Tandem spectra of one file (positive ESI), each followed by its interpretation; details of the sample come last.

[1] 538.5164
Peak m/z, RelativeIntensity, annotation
536.575, 0.064, 
522.512, 0.065, 
521.513, 0.192, 
520.508, 0.512, C34H66NO2+ (H2O lost)
503.497, 0.041, 
502.493, 0.110, 
336.925, 0.082, 
283.281, 0.053, 
282.278, 0.124, C18H36NO+
268.934, 0.048, 
265.270, 0.196, 
264.268, 1.000, C18H34N+
256.260, 0.060, 
252.266, 0.090, 
247.236, 0.070, 
200.953, 0.059, 
95.083, 0.044, 
Call: [M+H]+ of Cer 18:1;O2/16:0, C34H67NO3 (rule-based lipid annotation). RT = 14.0 min

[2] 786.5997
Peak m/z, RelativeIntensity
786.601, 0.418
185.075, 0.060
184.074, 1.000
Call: phosphatidylcholine; PC 36:2; C44H84NO8P; [M+H]+. Only the total of carbons and double bonds is known. RT = 15.4 min

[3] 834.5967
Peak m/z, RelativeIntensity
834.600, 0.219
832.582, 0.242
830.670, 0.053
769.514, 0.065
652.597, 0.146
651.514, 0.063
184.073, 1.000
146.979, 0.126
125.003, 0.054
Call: [M+H]+ of PC 40:6, C48H84NO8P. RT = 15.6 min

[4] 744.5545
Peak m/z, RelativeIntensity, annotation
744.557, 0.309, 
742.550, 0.066, 
601.519, 0.212, C39H69O4+
200.949, 0.050, 
185.073, 0.060, 
184.074, 1.000, 
146.982, 0.043, 
Call: Ion C41H79NO8P+, likely [M+H]+ of C41H78NO8P; structure open. RT = 15.8 min

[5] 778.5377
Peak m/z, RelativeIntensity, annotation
778.534, 0.203, precursor
774.634, 0.049, 
725.558, 0.062, 
599.502, 0.061, C39H67O4+
577.527, 0.056, 
542.481, 0.055, 
387.281, 0.043, 
239.244, 0.041, 
184.073, 1.000, 
146.981, 0.221, 
Call: [M+H]+ of PC 36:6, C44H76NO8P. RT = 15.9 min

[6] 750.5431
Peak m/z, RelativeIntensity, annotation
750.546, 0.321, precursor
748.582, 0.171, 
747.498, 0.091, 
746.599, 0.081, 
746.515, 0.075, 
727.557, 0.058, 
726.556, 0.061, 
725.551, 0.096, 
609.525, 0.137, C41H69O3+
484.274, 0.071, 
391.273, 0.073, 
390.275, 0.128, C20H41NO4P+
388.283, 0.055, C24H38NO3+
387.285, 0.110, 
364.256, 0.053, 
361.271, 0.220, C23H37O3+
292.302, 0.055, 
186.080, 0.094, 
184.072, 1.000, 
146.980, 0.079, 
133.100, 0.085, 
131.084, 0.113, 
Call: The ion is C43H77NO7P+. Class: Glycerophospholipids. RT = 15.9 min

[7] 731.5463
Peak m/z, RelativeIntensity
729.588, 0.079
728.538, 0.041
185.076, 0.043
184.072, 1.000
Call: Not annotated. RT = 16.1 min

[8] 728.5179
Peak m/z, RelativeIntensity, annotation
728.518, 0.606, precursor
726.545, 0.250, 
726.009, 0.076, 
725.546, 0.209, 
724.526, 0.045, 
669.465, 0.077, 
669.427, 0.044, 
589.540, 0.049, 
587.535, 0.059, C37H72NaO3+
586.518, 0.071, 
585.518, 0.247, C37H70NaO3+
543.490, 0.076, C33H68O3P+
542.482, 0.076, 
524.469, 0.053, 
523.468, 0.167, 
502.507, 0.043, 
364.252, 0.045, 
361.277, 0.066, 
185.073, 0.125, 
184.071, 1.000, 
146.981, 0.217, 
125.000, 0.065, 
Call: The ion is C38H76NNaO8P+. Class: Glycerophospholipids. This ion alone may not settle the call. RT = 16.2 min

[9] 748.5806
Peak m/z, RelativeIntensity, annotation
748.581, 0.318, 
746.577, 0.205, 
746.493, 0.050, 
745.595, 0.058, 
744.575, 0.084, 
609.524, 0.052, 
606.550, 0.103, 
605.547, 0.260, C39H73O4+
392.292, 0.046, 
387.285, 0.074, 
364.254, 0.054, 
361.270, 0.052, 
359.257, 0.041, C23H35O3+
341.304, 0.042, C21H41O3+
185.074, 0.080, 
184.073, 1.000, 
166.056, 0.051, 
146.980, 0.049, 
135.117, 0.050, C10H15+
105.069, 0.049, 
Call: Ion C41H83NO8P+, likely [M+H]+ of C41H82NO8P; structure open. RT = 16.2 min

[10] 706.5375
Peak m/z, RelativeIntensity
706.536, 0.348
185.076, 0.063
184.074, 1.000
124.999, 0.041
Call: PC 30:0, C38H76NO8P, [M+H]+; phosphatidylcholine by its class-specific fragments. Only the total of carbons and double bonds is known. RT = 16.2 min

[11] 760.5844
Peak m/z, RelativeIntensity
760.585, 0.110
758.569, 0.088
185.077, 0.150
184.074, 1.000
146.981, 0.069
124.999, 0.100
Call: Ion C42H83NO8P+, likely [M+H]+ of C42H82NO8P; structure open. RT = 16.5 min

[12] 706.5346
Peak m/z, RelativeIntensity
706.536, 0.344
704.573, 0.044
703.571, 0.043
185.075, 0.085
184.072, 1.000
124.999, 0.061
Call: phosphatidylcholine; PC 30:0; C38H76NO8P; [M+H]+. RT = 16.7 min

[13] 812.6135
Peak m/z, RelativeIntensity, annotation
812.616, 0.200, precursor
809.588, 0.068, 
627.530, 0.041, C41H71O4+
185.076, 0.058, 
184.073, 1.000, 
125.000, 0.049, 
Call: Ion C46H87NO8P+, likely [M+H]+ of C46H86NO8P; structure open. Class: Glycerophospholipids. RT = 16.7 min

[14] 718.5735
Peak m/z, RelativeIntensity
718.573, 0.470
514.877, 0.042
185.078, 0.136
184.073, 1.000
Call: ether phosphatidylcholine; PC O-32:1; C40H80NO7P; [M+H]+. RT = 17.0 min

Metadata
Species: Homo sapiens
Instrument: maXis
This injection: extract: ethyl acetate:methanol:water 2:2:1; material: lung tissue; clinical group: cystic fibrosis
Data set: Cystic Fibrosis Human lung tissue
Tags: cystic fibrosis, human tissue, lung
